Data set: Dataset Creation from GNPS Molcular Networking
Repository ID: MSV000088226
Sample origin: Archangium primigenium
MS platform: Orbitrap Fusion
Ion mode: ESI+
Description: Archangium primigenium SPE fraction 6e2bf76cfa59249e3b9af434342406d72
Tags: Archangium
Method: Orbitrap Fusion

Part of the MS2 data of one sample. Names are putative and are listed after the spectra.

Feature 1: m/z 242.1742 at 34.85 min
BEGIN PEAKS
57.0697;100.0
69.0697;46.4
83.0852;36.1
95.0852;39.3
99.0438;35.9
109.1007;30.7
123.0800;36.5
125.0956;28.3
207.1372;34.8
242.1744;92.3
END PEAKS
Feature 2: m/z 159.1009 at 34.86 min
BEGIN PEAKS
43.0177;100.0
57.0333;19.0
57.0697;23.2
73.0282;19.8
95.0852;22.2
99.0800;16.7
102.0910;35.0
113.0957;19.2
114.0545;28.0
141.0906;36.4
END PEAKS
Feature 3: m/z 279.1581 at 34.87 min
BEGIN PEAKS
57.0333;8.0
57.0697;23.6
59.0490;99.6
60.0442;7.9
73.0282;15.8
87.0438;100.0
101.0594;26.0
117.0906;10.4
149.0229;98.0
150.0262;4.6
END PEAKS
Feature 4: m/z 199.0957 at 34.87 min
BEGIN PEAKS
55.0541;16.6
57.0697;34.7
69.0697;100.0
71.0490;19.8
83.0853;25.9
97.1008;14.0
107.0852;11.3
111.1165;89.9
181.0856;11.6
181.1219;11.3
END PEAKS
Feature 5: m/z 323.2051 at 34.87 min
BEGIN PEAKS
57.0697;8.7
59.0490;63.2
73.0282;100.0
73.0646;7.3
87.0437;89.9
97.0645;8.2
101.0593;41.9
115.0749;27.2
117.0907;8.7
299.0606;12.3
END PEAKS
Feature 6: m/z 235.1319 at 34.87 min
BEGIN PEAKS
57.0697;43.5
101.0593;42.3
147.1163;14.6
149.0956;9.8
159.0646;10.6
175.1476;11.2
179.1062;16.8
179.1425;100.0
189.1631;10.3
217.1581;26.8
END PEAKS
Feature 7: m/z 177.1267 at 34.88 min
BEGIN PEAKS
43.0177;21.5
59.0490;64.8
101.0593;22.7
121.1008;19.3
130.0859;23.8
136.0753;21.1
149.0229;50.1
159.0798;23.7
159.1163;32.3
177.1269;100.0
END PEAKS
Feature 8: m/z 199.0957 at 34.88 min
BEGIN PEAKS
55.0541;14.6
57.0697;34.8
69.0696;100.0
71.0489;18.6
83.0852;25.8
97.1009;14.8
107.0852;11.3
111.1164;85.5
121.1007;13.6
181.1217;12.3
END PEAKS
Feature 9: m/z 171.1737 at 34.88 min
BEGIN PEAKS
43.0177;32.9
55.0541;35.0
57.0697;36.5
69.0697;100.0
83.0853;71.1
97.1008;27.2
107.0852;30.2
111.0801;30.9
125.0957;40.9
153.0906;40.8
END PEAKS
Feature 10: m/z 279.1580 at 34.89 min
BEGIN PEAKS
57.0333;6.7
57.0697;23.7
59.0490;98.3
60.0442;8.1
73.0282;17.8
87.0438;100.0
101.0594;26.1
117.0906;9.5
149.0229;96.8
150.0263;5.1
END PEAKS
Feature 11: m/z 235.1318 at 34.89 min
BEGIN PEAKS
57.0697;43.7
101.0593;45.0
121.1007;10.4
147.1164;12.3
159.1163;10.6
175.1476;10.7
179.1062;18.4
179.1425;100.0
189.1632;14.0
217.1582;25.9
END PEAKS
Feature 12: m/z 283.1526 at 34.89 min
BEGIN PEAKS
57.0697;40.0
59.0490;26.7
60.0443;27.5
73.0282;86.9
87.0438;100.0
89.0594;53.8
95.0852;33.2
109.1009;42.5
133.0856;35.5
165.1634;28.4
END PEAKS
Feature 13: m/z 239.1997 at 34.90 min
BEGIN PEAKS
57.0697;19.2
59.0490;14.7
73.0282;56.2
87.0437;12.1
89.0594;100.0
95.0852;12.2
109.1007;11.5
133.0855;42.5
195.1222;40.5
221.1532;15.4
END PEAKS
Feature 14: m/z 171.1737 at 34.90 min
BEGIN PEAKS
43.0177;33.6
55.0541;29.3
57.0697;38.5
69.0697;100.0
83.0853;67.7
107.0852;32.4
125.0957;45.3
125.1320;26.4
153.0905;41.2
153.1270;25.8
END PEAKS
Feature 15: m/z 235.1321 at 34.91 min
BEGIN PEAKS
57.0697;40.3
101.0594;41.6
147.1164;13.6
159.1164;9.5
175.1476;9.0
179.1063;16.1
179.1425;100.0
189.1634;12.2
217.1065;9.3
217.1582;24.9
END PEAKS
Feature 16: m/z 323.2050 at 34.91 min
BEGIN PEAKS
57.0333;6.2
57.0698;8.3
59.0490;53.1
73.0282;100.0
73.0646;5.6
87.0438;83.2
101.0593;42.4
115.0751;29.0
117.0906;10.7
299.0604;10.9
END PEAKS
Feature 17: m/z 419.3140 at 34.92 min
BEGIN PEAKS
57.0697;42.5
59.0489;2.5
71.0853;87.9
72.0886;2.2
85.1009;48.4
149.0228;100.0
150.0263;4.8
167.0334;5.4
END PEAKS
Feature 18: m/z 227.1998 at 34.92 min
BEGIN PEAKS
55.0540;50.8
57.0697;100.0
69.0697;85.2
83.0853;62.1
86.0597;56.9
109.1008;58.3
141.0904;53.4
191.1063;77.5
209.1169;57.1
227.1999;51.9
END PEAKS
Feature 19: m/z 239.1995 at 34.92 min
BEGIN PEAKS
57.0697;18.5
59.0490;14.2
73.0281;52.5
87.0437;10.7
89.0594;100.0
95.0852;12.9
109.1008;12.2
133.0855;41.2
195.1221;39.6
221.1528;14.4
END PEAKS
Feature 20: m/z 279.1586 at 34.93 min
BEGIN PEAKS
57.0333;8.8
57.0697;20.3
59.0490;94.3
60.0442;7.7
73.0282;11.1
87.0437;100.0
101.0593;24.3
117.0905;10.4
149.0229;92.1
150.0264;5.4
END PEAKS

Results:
1 (242.1742): The ion is C13H24NO3+. Estimated probability 0.98.
2 (159.1009): Likely formula C8H14O3 ([M+H]+, ion C8H15O3+). Estimated probability 0.99.
3 (279.1581): Likely formula C16H22O4 ([M+H]+, ion C16H23O4+). Likely class: Benzene and substituted derivatives.
4 (199.0957): Likely formula C10H14O4 ([M+H]+, ion C10H15O4+).
5 (323.2051): Likely formula C15H30O7 ([M+H]+, ion C15H31O7+).
6 (235.1319): The ion is C14H19O3+. Estimated probability 0.99.
7 (177.1267): The ion is C12H17O+. Estimated probability 0.99.
Ranked candidates: Dihydrojasmonic Acid, CCCCCC1C(=O)CCC1CC(=O)O as [M+H-2H2O]+: 6%; 1-methyltricyclo[5.2.2.02,6]undec-2(6)-en-8-one, CC12CCC(C(=O)C1)C1=C2CCC1 as [M+H]+: 5%; 2-methyltricyclo[5.2.2.01,5]undec-5-en-8-one, CC1CCC2=CC3CCC21CC3=O as [M+H]+: 3%; something else: 86%
8 (199.0957): Likely formula C10H14O4 ([M+H]+, ion C10H15O4+). Estimated probability 0.99.
9 (171.1737): Likely formula C11H22O ([M+H]+, ion C11H23O+).
10 (279.1580): The ion is C16H23O4+. Likely class: Benzene and substituted derivatives.
11 (235.1318): The ion is C14H19O3+. Estimated probability 0.99.
12 (283.1526): The ion is C15H23O5+.
13 (239.1997): Likely formula C15H26O2 ([M+H]+, ion C15H27O2+).
14 (171.1737): Likely formula C11H22O ([M+H]+, ion C11H23O+). Estimated probability 0.98.
15 (235.1321): The ion is C14H19O3+.
16 (323.2050): Likely formula C15H30O7 ([M+H]+, ion C15H31O7+).
17 (419.3140): Formula only (level 4): C26H42O4, [M+H]+.
18 (227.1998): The ion is C14H27O2+. Estimated probability 1.00.
19 (239.1995): Likely formula C15H26O2 ([M+H]+, ion C15H27O2+). Estimated probability 0.99.
20 (279.1586): Likely formula C16H22O4 ([M+H]+, ion C16H23O4+). Likely class: Benzene and substituted derivatives.
